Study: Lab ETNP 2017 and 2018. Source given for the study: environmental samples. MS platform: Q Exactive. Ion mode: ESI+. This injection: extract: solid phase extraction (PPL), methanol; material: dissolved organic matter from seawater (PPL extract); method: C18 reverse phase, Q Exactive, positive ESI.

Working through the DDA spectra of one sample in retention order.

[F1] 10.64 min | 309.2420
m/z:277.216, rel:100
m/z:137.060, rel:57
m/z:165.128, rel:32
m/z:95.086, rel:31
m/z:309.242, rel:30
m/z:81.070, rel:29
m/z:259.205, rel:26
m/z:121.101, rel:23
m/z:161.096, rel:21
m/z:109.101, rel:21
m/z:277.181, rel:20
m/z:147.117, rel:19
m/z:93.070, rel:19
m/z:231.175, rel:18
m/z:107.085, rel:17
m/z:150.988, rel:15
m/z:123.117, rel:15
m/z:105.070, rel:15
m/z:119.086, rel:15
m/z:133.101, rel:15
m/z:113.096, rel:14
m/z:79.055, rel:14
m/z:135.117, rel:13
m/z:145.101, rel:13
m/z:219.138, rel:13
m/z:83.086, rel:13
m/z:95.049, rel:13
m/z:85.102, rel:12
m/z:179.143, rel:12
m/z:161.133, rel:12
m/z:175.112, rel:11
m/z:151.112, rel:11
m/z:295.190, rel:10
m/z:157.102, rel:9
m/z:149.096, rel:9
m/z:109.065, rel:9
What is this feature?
Composition C19H33O3+; not identified further. Confidence 1.00.
Annotated peaks: 79.055 = C6H7+; 81.070 = C6H9+; 83.086 = C6H11+; 85.102 = C6H13+; 93.070 = C7H9+; 95.049 = C6H7O+; 95.086 = C7H11+; 105.070 = C8H9+; 107.085 = C8H11+; 109.065 = C7H9O+; 109.101 = C8H13+; 113.096 = C7H13O+; 119.086 = C9H11+; 121.101 = C9H13+; 123.117 = C9H15+; 133.101 = C10H13+; 135.117 = C10H15+; 137.060 = C8H9O2+; 145.101 = C11H13+; 147.117 = C11H15+; 149.096 = C10H13O+; 151.112 = C10H15O+; 157.102 = C12H13+; 161.096 = C11H13O+; 161.133 = C12H17+; 165.128 = C11H17O+; 179.143 = C12H19O+; 231.175 = C16H23O+; 259.205 = C18H27O+; 277.216 = C18H29O2+; 309.242 = precursor

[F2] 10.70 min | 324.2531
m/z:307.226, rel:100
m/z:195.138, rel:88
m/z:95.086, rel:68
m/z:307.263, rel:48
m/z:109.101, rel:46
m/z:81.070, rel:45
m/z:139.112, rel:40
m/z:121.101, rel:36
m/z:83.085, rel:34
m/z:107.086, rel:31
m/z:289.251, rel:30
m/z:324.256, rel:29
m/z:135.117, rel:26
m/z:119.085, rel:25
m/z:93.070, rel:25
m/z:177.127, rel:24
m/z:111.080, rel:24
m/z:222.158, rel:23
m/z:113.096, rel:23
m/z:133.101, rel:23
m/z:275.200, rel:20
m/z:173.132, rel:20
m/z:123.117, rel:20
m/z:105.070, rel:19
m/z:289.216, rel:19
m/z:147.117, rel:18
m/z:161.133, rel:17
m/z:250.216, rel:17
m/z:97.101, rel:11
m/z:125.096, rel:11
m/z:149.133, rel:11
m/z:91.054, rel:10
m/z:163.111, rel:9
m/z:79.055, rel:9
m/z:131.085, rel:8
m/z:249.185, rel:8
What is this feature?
Composition C19H34NO3+; not identified further. Confidence 1.00.
Annotated peaks: 79.055 = C6H7+; 81.070 = C6H9+; 83.085 = C6H11+; 91.054 = C7H7+; 93.070 = C7H9+; 95.086 = C7H11+; 97.101 = C7H13+; 105.070 = C8H9+; 107.086 = C8H11+; 109.101 = C8H13+; 111.080 = C7H11O+; 113.096 = C7H13O+; 119.085 = C9H11+; 121.101 = C9H13+; 123.117 = C9H15+; 125.096 = C8H13O+; 131.085 = C10H11+; 133.101 = C10H13+; 135.117 = C10H15+; 139.112 = C9H15O+; 147.117 = C11H15+; 149.133 = C11H17+; 161.133 = C12H17+; 163.111 = C11H15O+; 173.132 = C13H17+; 177.127 = C12H17O+; 195.138 = C12H19O2+; 249.185 = C16H25O2+; 250.216 = C16H28NO+; 275.200 = C18H27O2+; 289.216 = C19H29O2+; 307.226 = C19H31O3+; 324.256 = precursor

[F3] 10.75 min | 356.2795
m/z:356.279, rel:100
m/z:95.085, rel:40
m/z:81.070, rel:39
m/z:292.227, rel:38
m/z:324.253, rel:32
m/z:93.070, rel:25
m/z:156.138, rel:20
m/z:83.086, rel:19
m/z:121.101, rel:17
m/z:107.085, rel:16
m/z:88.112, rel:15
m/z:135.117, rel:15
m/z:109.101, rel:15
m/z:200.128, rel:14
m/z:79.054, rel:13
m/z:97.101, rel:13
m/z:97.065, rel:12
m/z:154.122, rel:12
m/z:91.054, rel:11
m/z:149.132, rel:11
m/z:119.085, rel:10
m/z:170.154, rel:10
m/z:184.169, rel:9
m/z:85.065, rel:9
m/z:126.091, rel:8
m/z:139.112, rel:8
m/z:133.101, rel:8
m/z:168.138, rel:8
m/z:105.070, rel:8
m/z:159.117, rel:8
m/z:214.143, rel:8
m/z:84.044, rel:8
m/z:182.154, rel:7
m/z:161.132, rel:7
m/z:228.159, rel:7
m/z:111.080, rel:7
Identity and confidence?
Composition C20H38NO4+; not identified further. Confidence 1.00.
Annotated peaks: 79.054 = C6H7+; 81.070 = C6H9+; 83.086 = C6H11+; 84.044 = C4H6NO+; 85.065 = C5H9O+; 88.112 = C5H14N+; 91.054 = C7H7+; 93.070 = C7H9+; 95.085 = C7H11+; 97.065 = C6H9O+; 97.101 = C7H13+; 105.070 = C8H9+; 107.085 = C8H11+; 109.101 = C8H13+; 111.080 = C7H11O+; 119.085 = C9H11+; 121.101 = C9H13+; 126.091 = C7H12NO+; 133.101 = C10H13+; 135.117 = C10H15+; 139.112 = C9H15O+; 149.132 = C11H17+; 154.122 = C9H16NO+; 156.138 = C9H18NO+; 159.117 = C12H15+; 161.132 = C12H17+; 168.138 = C10H18NO+; 170.154 = C10H20NO+; 182.154 = C11H20NO+; 184.169 = C11H22NO+; 200.128 = C10H18NO3+; 214.143 = C11H20NO3+; 228.159 = C12H22NO3+; 292.227 = C18H30NO2+; 324.253 = C19H34NO3+; 356.279 = precursor

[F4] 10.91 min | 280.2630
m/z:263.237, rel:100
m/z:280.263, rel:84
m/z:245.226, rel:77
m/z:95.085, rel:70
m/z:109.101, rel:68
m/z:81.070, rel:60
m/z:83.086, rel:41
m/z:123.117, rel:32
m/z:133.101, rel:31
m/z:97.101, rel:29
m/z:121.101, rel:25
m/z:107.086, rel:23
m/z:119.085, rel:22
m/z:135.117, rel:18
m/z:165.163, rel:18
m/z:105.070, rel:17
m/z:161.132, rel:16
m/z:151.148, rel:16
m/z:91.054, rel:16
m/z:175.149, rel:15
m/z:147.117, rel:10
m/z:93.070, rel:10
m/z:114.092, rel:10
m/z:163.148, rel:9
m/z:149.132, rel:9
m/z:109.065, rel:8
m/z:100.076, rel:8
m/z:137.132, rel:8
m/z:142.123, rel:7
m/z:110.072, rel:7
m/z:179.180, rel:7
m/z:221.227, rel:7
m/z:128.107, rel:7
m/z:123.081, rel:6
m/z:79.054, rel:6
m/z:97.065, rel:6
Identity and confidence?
Composition C18H34NO+; not identified further. Confidence 1.00.
Annotated peaks: 79.054 = C6H7+; 81.070 = C6H9+; 83.086 = C6H11+; 91.054 = C7H7+; 93.070 = C7H9+; 95.085 = C7H11+; 97.065 = C6H9O+; 97.101 = C7H13+; 100.076 = C5H10NO+; 105.070 = C8H9+; 107.086 = C8H11+; 109.065 = C7H9O+; 109.101 = C8H13+; 114.092 = C6H12NO+; 119.085 = C9H11+; 121.101 = C9H13+; 123.081 = C8H11O+; 123.117 = C9H15+; 128.107 = C7H14NO+; 133.101 = C10H13+; 135.117 = C10H15+; 137.132 = C10H17+; 142.123 = C8H16NO+; 147.117 = C11H15+; 149.132 = C11H17+; 151.148 = C11H19+; 163.148 = C12H19+; 165.163 = C12H21+; 179.180 = C13H23+; 221.227 = C16H29+; 245.226 = C18H29+; 263.237 = C18H31O+; 280.263 = precursor

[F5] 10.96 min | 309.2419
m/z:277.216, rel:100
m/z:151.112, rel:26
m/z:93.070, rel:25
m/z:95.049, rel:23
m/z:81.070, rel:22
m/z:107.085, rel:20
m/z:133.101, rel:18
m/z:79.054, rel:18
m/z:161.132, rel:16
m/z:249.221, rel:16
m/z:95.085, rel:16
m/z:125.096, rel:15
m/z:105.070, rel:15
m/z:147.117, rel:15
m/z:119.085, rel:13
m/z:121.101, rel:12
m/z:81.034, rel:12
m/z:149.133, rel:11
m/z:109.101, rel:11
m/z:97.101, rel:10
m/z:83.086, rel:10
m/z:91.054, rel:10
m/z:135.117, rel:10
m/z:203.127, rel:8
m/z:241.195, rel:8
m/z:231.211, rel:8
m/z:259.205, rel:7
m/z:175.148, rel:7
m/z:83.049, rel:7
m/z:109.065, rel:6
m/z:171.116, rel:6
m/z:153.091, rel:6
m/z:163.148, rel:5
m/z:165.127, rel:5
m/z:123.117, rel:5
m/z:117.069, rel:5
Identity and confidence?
Composition C19H33O3+; not identified further. Class: Fatty Acyls. Confidence 1.00.
Annotated peaks: 79.054 = C6H7+; 81.034 = C5H5O+; 81.070 = C6H9+; 83.049 = C5H7O+; 83.086 = C6H11+; 91.054 = C7H7+; 93.070 = C7H9+; 95.049 = C6H7O+; 95.085 = C7H11+; 97.101 = C7H13+; 105.070 = C8H9+; 107.085 = C8H11+; 109.065 = C7H9O+; 109.101 = C8H13+; 117.069 = C9H9+; 119.085 = C9H11+; 121.101 = C9H13+; 123.117 = C9H15+; 125.096 = C8H13O+; 133.101 = C10H13+; 135.117 = C10H15+; 147.117 = C11H15+; 149.133 = C11H17+; 151.112 = C10H15O+; 153.091 = C9H13O2+; 161.132 = C12H17+; 163.148 = C12H19+; 165.127 = C11H17O+; 175.148 = C13H19+; 231.211 = C17H27+; 241.195 = C18H25+; 249.221 = C17H29O+; 259.205 = C18H27O+; 277.216 = C18H29O2+
